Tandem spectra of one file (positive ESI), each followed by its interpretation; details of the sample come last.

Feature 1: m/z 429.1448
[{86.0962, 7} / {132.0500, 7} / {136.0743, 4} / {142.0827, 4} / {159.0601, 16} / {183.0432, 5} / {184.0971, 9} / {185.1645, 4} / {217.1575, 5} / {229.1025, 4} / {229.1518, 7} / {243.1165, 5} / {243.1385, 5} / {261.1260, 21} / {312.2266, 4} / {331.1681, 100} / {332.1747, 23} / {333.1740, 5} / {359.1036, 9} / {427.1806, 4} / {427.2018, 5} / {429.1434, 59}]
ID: Likely formula C15H29N2O8PS ([M+H]+, ion C15H30N2O8PS+). Class: Carboxylic acids and derivatives. RT 2.6 min.
Annotated peaks: 86.0962: C5H12N+; 184.0971: C9H14NO3+; 217.1575: C15H21O+; 331.1681: C15H27N2O4S+ (loss of H3PO4); 359.1036: C11H24N2O7PS+ (loss of C4H6O); 429.1434: C15H30N2O8PS+ (precursor)
Ranked candidates for C15H29N2O8PS [M+H]+: butanoyl-4'-phosphopantetheine, CCCC(=O)SCCNC(=O)CCNC(=O)C(O)C(C)(C)COP(=O)(O)O, p=0.10; other, p=0.90

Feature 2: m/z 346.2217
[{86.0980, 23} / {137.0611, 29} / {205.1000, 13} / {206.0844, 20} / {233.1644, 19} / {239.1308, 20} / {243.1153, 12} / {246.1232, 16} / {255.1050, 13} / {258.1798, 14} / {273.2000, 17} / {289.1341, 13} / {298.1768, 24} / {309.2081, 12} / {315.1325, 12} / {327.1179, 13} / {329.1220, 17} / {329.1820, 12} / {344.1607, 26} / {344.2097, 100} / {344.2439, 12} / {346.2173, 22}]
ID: Unassigned. RT 2.8 min.

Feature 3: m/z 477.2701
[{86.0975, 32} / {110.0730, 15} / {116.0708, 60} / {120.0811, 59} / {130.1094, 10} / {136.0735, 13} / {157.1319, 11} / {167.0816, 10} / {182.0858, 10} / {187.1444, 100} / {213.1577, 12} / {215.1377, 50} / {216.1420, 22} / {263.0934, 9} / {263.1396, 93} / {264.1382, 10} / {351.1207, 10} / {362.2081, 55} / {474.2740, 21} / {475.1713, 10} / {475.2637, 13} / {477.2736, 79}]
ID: Likely formula C24H36N4O6 ([M+H]+, ion C24H37N4O6+). Class: Polypeptides. RT 2.8 min.
Annotated peaks: 86.0975: C5H12N+; 116.0708: C5H10NO2+; 120.0811: C8H10N+; 157.1319: C8H17N2O+; 167.0816: C8H11N2O2+; 187.1444: C9H19N2O2+; 213.1577: C11H21N2O2+; 215.1377: C10H19N2O3+; 263.1396: C14H19N2O3+; 362.2081: C19H28N3O4+; 477.2736: C24H37N4O6+ (precursor)
Ranked candidates for C24H36N4O6 [M+H]+: CCC(C)C(NC(=O)C(N)C(C)O)C(=O)NC(Cc1ccccc1)C(=O)N1CCCC1C(=O)O (in silico), p=0.11; CC(C)CC(NC(=O)C(N)C(C)O)C(=O)NC(Cc1ccccc1)C(=O)N1CCCC1C(=O)O (in silico), p=0.06; other, p=0.83

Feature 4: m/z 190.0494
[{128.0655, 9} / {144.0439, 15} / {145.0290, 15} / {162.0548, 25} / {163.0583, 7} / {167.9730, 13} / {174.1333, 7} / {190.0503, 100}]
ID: Likely formula C10H7NO3 ([M+H]+, ion C10H8NO3+). RT 2.8 min.
Annotated peaks: 144.0439: C9H6NO+ (loss of CH2O2); 145.0290: C9H5O2+ (loss of CH3NO); 162.0548: C9H8NO2+ (loss of CO); 190.0503: C10H8NO3+ (precursor)
Ranked candidates for C10H7NO3 [M+H]+: 1,3-dihydro-1-benzazepine-2,6,7-trione, O=C1CC=CC2=C(C=CC(=O)C2=O)N1, p=0.08; 2-amino-5-hydroxy-1,4-dihydronaphthalene-1,4-dione, NC1=CC(=O)c2c(O)cccc2C1=O, p=0.07; NC1=CC(=O)C(=O)c2ccc(O)cc21 (in silico), p=0.03; 8-hydroxy-2-quinolinecarboxylic acid, O=C(O)c1ccc2cccc(O)c2n1, p=0.03; other, p=0.79

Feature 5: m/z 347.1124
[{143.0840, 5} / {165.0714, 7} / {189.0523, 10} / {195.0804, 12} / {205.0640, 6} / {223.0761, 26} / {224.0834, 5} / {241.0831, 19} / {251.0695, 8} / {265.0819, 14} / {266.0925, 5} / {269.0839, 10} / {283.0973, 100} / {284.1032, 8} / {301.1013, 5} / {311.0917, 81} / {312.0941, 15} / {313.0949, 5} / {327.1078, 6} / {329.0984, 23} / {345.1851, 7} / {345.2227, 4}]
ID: Likely formula C18H18O7 ([M+H]+, ion C18H19O7+). RT 2.9 min.
Annotated peaks: 143.0840: C11H11+; 195.0804: C14H11O+; 205.0640: C15H9O+; 223.0761: C15H11O2+; 251.0695: C16H11O3+ (loss of C2H8O4); 283.0973: C17H15O4+ (loss of CH2O2 + H2O); 311.0917: C18H15O5+ (loss of 2 H2O)

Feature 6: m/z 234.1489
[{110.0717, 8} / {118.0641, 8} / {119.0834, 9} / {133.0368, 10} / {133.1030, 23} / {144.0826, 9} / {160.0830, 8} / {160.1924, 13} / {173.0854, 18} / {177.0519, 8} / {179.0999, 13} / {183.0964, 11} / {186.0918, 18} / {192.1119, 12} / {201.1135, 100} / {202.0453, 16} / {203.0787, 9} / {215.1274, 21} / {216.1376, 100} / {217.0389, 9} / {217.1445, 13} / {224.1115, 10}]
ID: The ion is C14H20NO2+. RT 2.9 min.
Annotated peaks: 118.0641: C8H8N+; 186.0918: C12H12NO+ (loss of C2H8O); 216.1376: C14H18NO+ (loss of H2O)

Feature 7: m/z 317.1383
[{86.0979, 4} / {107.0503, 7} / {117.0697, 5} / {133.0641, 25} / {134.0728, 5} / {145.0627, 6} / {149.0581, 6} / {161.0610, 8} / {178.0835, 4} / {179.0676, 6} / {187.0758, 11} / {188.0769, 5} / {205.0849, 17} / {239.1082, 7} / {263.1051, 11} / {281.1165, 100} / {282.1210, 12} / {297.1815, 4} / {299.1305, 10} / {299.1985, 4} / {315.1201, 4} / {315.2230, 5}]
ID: Likely formula C18H20O5 ([M+H]+, ion C18H21O5+). RT 2.9 min.
Annotated peaks: 117.0697: C9H9+; 133.0641: C9H9O+; 149.0581: C9H9O2+; 187.0758: C12H11O2+; 205.0849: C12H13O3+; 239.1082: C16H15O2+ (loss of C2H6O3); 263.1051: C18H15O2+ (loss of 3 H2O); 281.1165: C18H17O3+ (loss of 2 H2O)

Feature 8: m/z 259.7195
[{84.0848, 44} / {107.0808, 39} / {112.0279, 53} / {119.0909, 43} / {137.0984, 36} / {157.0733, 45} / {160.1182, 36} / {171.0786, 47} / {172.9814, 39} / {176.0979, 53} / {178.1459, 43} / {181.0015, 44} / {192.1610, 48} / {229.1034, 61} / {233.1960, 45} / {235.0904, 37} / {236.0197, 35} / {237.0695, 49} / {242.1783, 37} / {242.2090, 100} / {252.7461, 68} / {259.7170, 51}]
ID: Unassigned. RT 3.0 min.

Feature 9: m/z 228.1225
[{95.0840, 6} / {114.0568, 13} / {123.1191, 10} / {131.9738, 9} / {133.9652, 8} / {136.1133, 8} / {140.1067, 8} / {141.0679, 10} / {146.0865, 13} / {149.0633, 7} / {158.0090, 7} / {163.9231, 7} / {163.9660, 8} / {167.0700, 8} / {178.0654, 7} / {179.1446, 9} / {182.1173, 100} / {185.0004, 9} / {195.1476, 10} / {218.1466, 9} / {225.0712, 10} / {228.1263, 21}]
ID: The ion is C11H18NO4+. Class: Carboxylic acids and derivatives. RT 3.0 min.
Annotated peaks: 95.0840: C7H11+; 140.1067: C8H14NO+ (loss of C3H4O3); 167.0700: C9H11O3+ (loss of C2H7NO); 182.1173: C10H16NO2+ (loss of CH2O2)

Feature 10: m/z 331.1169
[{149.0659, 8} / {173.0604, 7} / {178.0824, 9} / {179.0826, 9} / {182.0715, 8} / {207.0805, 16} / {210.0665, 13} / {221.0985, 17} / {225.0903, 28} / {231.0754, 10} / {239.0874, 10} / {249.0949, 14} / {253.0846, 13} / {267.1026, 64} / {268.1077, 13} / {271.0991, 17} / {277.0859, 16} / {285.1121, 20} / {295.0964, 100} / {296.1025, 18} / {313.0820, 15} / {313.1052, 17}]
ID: Likely formula C18H18O6 ([M+H]+, ion C18H19O6+). RT 3.1 min.
Annotated peaks: 173.0604: C11H9O2+; 207.0805: C15H11O+; 225.0903: C15H13O2+; 253.0846: C16H13O3+ (loss of C2H6O3); 267.1026: C17H15O3+ (loss of CH2O2 + H2O); 277.0859: C18H13O3+ (loss of 3 H2O); 285.1121: C17H17O4+ (loss of CH2O2); 295.0964: C18H15O4+ (loss of 2 H2O); 313.1052: C18H17O5+ (loss of H2O)
Ranked candidates for C18H18O6 [M+H]+: O=C(O)CCc1ccc(O)c(-c2cc(CCC(=O)O)ccc2O)c1, p=0.07; CC(=CC(=O)O)c1cc(C(C)=CC(=O)O)cc(C(C)=CC(=O)O)c1, p=0.06; 2,2-bis(3-hydroxyphenyl)hexanedioic acid, O=C(O)CCCC(C(=O)O)(c1cccc(O)c1)c1cccc(O)c1, p=0.04; other, p=0.83

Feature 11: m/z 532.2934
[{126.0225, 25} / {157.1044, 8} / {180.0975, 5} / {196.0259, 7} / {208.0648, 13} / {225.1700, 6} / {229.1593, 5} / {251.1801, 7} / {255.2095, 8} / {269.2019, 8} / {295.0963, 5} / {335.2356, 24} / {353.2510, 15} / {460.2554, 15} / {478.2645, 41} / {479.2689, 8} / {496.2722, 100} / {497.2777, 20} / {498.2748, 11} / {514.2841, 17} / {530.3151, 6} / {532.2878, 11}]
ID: Likely formula C26H45NO8S ([M+H]+, ion C26H46NO8S+). Class: Steroids and steroid derivatives. RT 3.1 min.
Annotated peaks: 126.0225: C2H8NO3S+; 157.1044: C9H17S+; 196.0259: C5H10NO5S+; 208.0648: C7H14NO4S+; 229.1593: C16H21O+; 251.1801: C19H23+; 255.2095: C19H27+; 335.2356: C24H31O+; 478.2645: C26H40NO5S+ (loss of 3 H2O); 496.2722: C26H42NO6S+ (loss of 2 H2O); 514.2841: C26H44NO7S+ (loss of H2O); 532.2878: C26H46NO8S+ (precursor)

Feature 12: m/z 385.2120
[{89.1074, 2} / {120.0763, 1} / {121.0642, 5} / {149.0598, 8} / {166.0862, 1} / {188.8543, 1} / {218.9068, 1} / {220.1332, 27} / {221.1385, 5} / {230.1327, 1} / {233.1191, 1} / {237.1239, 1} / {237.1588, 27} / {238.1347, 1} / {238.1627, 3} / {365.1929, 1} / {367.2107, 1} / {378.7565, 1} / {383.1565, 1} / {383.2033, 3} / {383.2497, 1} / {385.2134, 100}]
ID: The ion is C22H29N2O4+. RT 3.3 min.
Annotated peaks: 89.1074: C4H13N2+; 121.0642: C8H9O+; 149.0598: C9H9O2+; 166.0862: C9H12NO2+; 220.1332: C13H18NO2+; 237.1239: C12H17N2O3+; 237.1588: C13H21N2O2+; 385.2134: C22H29N2O4+ (precursor)

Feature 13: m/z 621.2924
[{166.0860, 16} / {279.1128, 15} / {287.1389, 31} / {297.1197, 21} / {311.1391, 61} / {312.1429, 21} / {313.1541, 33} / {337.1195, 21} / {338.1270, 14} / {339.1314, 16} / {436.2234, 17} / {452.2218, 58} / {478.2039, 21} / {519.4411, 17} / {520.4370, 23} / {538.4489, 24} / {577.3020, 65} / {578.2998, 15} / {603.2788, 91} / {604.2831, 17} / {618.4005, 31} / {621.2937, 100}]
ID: Likely formula C33H40N4O8 ([M+H]+, ion C33H41N4O8+). Class: Tetrapyrroles and derivatives. RT 3.6 min.
Annotated peaks: 166.0860: C9H12NO2+; 279.1128: C17H15N2O2+; 287.1389: C16H19N2O3+; 297.1197: C12H17N4O5+; 311.1391: C18H19N2O3+; 313.1541: C18H21N2O3+; 338.1270: C22H16N3O+; 452.2218: C30H30NO3+; 577.3020: C32H41N4O6+ (loss of CO2); 603.2788: C33H39N4O7+ (loss of H2O); 621.2937: C33H41N4O8+ (precursor)

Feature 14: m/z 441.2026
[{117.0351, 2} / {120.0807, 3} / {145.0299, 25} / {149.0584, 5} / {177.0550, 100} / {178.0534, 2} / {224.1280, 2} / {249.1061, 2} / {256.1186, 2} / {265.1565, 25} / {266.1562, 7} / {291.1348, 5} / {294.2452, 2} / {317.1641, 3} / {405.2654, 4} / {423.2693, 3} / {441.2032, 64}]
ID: [M+H]+ of C24H28N2O6. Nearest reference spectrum Diferuloyl putrescine, COc1cc(C=CC(=O)NCCCCNC(=O)C=Cc2ccc(O)c(OC)c2)ccc1O; the fit is partial, so an isomer is as likely. Belongs to Benzenoids / Phenols. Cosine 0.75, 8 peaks. RT 3.6 min.
Annotated peaks: 149.0584: C9H9O2+; 177.0550: C10H9O3+; 265.1565: C19H21O+; 291.1348: C15H19N2O4+; 441.2032: C24H29N2O6+ (precursor)

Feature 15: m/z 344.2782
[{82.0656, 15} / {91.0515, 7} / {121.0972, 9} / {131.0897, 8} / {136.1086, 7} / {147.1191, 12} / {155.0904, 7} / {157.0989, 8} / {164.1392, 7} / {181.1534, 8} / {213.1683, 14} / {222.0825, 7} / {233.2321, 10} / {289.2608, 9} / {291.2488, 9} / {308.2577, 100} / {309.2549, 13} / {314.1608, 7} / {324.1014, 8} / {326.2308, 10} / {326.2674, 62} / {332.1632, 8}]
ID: The ion is C19H38NO4+. RT 3.8 min.
Annotated peaks: 82.0656: C5H8N+; 308.2577: C19H34NO2+ (loss of 2 H2O); 326.2674: C19H36NO3+ (loss of H2O)

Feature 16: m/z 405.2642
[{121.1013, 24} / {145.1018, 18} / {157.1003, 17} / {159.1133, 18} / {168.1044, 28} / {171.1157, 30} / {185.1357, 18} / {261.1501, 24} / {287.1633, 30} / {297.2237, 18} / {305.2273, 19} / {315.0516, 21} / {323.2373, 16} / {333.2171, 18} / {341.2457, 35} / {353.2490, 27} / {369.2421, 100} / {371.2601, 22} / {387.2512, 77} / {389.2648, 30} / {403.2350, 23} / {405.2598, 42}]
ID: The ion is C24H37O5+. Class: Steroids and steroid derivatives. RT 3.9 min.
Annotated peaks: 121.1013: C9H13+; 145.1018: C11H13+; 157.1003: C12H13+; 171.1157: C13H15+; 261.1501: C16H21O3+; 287.1633: C18H23O3+; 305.2273: C23H29+; 323.2373: C23H31O+ (loss of CH6O4); 341.2457: C23H33O2+ (loss of CH2O2 + H2O); 369.2421: C24H33O3+ (loss of 2 H2O); 387.2512: C24H35O4+ (loss of H2O); 405.2598: C24H37O5+ (precursor)

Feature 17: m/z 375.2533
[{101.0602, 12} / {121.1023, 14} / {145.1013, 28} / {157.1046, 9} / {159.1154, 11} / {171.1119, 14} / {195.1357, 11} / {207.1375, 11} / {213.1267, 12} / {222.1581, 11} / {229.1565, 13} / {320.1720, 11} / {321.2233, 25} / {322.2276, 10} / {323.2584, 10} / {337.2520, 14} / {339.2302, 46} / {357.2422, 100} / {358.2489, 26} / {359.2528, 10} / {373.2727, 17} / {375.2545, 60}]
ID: Tentative composition C23H35O4+. RT 3.9 min.
Annotated peaks: 101.0602: C5H9O2+; 145.1013: C11H13+; 159.1154: C12H15+; 207.1375: C13H19O2+; 213.1267: C15H17O+; 229.1565: C16H21O+; 321.2233: C23H29O+ (loss of 3 H2O); 339.2302: C23H31O2+ (loss of 2 H2O); 357.2422: C23H33O3+ (loss of H2O); 375.2545: C23H35O4+ (precursor)

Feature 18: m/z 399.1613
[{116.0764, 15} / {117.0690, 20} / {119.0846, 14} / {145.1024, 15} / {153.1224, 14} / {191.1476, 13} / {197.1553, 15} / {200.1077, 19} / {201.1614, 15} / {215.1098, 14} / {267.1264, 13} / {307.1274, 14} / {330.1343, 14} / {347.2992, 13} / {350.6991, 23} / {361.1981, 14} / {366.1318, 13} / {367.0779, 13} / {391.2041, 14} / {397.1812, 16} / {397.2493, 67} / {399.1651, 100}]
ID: Not annotated. RT 3.9 min.

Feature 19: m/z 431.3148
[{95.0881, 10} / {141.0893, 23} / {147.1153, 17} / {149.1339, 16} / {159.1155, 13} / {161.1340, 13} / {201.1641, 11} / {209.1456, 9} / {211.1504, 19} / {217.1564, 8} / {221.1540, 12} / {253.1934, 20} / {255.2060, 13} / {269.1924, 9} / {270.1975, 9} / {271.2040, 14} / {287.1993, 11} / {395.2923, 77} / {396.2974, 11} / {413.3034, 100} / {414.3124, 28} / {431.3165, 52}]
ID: The ion is C27H43O4+. Class: Steroids and steroid derivatives. RT 4.2 min.
Annotated peaks: 147.1153: C11H15+; 159.1155: C12H15+; 201.1641: C15H21+; 221.1540: C14H21O2+; 253.1934: C19H25+; 271.2040: C19H27O+; 287.1993: C19H27O2+; 395.2923: C27H39O2+ (loss of 2 H2O); 413.3034: C27H41O3+ (loss of H2O); 431.3165: C27H43O4+ (precursor)

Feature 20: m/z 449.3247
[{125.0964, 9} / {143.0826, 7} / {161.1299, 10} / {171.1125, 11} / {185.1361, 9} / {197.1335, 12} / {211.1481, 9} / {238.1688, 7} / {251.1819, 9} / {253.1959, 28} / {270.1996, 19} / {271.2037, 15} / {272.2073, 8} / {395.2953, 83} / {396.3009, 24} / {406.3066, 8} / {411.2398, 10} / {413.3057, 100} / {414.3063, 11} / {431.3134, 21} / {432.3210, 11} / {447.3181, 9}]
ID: The ion is C27H45O5+. Class: Steroids and steroid derivatives. RT 4.2 min.
Annotated peaks: 125.0964: C8H13O+; 197.1335: C15H17+; 211.1481: C16H19+; 271.2037: C19H27O+; 395.2953: C27H39O2+ (loss of 3 H2O); 413.3057: C27H41O3+ (loss of 2 H2O); 431.3134: C27H43O4+ (loss of H2O)
Ranked candidates for C27H46O6 [M+H-H2O]+: CC(CCCC(C)C1C(O)CC2C3C(O)CC4CC(O)CCC4(C)C3CC(O)C21C)C(=O)O, p=0.10; other, p=0.90

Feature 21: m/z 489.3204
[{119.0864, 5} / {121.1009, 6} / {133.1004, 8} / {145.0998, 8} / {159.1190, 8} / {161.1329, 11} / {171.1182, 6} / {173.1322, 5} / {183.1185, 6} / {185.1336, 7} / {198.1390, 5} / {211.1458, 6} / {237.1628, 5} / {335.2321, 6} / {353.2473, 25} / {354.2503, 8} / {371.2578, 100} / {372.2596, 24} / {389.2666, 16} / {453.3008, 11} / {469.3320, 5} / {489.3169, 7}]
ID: The ion is C29H45O6+. RT 4.3 min.
Annotated peaks: 119.0864: C9H11+; 121.1009: C9H13+; 133.1004: C10H13+; 145.0998: C11H13+; 161.1329: C12H17+; 173.1322: C13H17+; 185.1336: C14H17+; 237.1628: C18H21+; 353.2473: C24H33O2+; 371.2578: C24H35O3+; 389.2666: C24H37O4+; 453.3008: C29H41O4+ (loss of 2 H2O); 489.3169: C29H45O6+ (precursor)

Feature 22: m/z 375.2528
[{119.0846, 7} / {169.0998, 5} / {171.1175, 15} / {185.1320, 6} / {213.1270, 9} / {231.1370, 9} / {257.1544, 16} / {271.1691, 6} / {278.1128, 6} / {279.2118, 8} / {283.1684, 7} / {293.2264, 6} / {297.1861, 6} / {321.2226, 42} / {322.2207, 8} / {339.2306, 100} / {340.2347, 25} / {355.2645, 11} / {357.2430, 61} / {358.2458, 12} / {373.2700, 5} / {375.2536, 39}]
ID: Level 3: related to the [M+H-H2O]+ ion of a known compound, CC(C=CC(=O)O)C1CCC2C3C(O)C(O)C4CC(O)CCC4(C)C3CCC12C, with -CH2 (-14.0157 Da). That gives C23H35O4+. The formula is firmer than the structure. RT 4.3 min.
Annotated peaks: 119.0846: C9H11+; 169.0998: C13H13+; 171.1175: C13H15+; 185.1320: C14H17+; 213.1270: C15H17O+; 231.1370: C15H19O2+; 257.1544: C17H21O2+; 271.1691: C18H23O2+; 279.2118: C21H27+ (loss of C2H8O4); 293.2264: C22H29+ (loss of CH6O4); 297.1861: C20H25O2+ (loss of C3H10O2); 321.2226: C23H29O+ (loss of 3 H2O); 339.2306: C23H31O2+ (loss of 2 H2O); 357.2430: C23H33O3+ (loss of H2O); 375.2536: C23H35O4+ (precursor)

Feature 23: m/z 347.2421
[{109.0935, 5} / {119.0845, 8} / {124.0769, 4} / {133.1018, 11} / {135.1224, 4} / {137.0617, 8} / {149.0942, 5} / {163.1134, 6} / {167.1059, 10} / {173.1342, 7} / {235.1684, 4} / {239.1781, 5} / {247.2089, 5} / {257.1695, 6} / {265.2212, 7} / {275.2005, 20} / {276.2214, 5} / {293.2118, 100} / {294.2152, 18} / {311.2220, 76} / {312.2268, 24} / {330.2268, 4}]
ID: Likely formula C18H34O6 ([M+H]+, ion C18H35O6+). Class: Fatty Acyls. RT 4.3 min.
Annotated peaks: 119.0845: C9H11+; 133.1018: C10H13+; 167.1059: C10H15O2+; 235.1684: C15H23O2+; 275.2005: C18H27O2+ (loss of H8O4); 293.2118: C18H29O3+ (loss of 3 H2O); 311.2220: C18H31O4+ (loss of 2 H2O)
Ranked candidates for C18H34O6 [M+H]+: Phloionic acid, O=C(O)CCCCCCCC(O)C(O)CCCCCCCC(=O)O, p=0.46; 13-(2,3-dihydroxycyclopentyl)-6,7-dihydroxytridecanoic acid, O=C(O)CCCCC(O)C(O)CCCCCCC1CCC(O)C1O, p=0.03; other, p=0.51

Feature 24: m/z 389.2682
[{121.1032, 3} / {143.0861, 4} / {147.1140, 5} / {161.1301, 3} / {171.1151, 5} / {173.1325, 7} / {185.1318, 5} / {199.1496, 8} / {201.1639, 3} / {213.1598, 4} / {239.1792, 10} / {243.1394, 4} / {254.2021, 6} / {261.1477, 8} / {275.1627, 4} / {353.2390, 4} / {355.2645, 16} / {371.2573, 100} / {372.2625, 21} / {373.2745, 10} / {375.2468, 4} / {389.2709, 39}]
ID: The ion is C24H37O4+. Class: Steroids and steroid derivatives. RT 4.4 min.
Annotated peaks: 143.0861: C11H11+; 171.1151: C13H15+; 173.1325: C13H17+; 185.1318: C14H17+; 239.1792: C18H23+; 261.1477: C16H21O3+; 371.2573: C24H35O3+ (loss of H2O); 389.2709: C24H37O4+ (precursor)

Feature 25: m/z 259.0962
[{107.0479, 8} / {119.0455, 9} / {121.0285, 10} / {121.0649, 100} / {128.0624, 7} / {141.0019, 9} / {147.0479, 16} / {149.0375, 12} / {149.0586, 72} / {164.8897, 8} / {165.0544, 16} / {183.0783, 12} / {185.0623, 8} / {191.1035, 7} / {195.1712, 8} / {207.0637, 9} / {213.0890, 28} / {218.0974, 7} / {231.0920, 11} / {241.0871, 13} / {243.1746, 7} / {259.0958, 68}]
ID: Likely formula C15H14O4 ([M+H]+, ion C15H15O4+). RT 4.4 min.
Annotated peaks: 107.0479: C7H7O+; 121.0285: C7H5O2+; 121.0649: C8H9O+; 149.0586: C9H9O2+; 165.0544: C9H9O3+ (loss of C6H6O); 207.0637: C11H11O4+ (loss of C4H4); 213.0890: C14H13O2+ (loss of CH2O2); 241.0871: C15H13O3+ (loss of H2O); 259.0958: C15H15O4+ (precursor)

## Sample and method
Sample origin: Mus musculus
Acquired on: maXis
Study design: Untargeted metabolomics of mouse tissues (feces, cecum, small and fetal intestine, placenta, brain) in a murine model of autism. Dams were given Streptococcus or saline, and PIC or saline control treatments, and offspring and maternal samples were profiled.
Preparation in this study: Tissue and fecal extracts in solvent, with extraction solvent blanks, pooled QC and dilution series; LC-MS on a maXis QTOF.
Material: cecum
Data set: CalTech murine model autism study
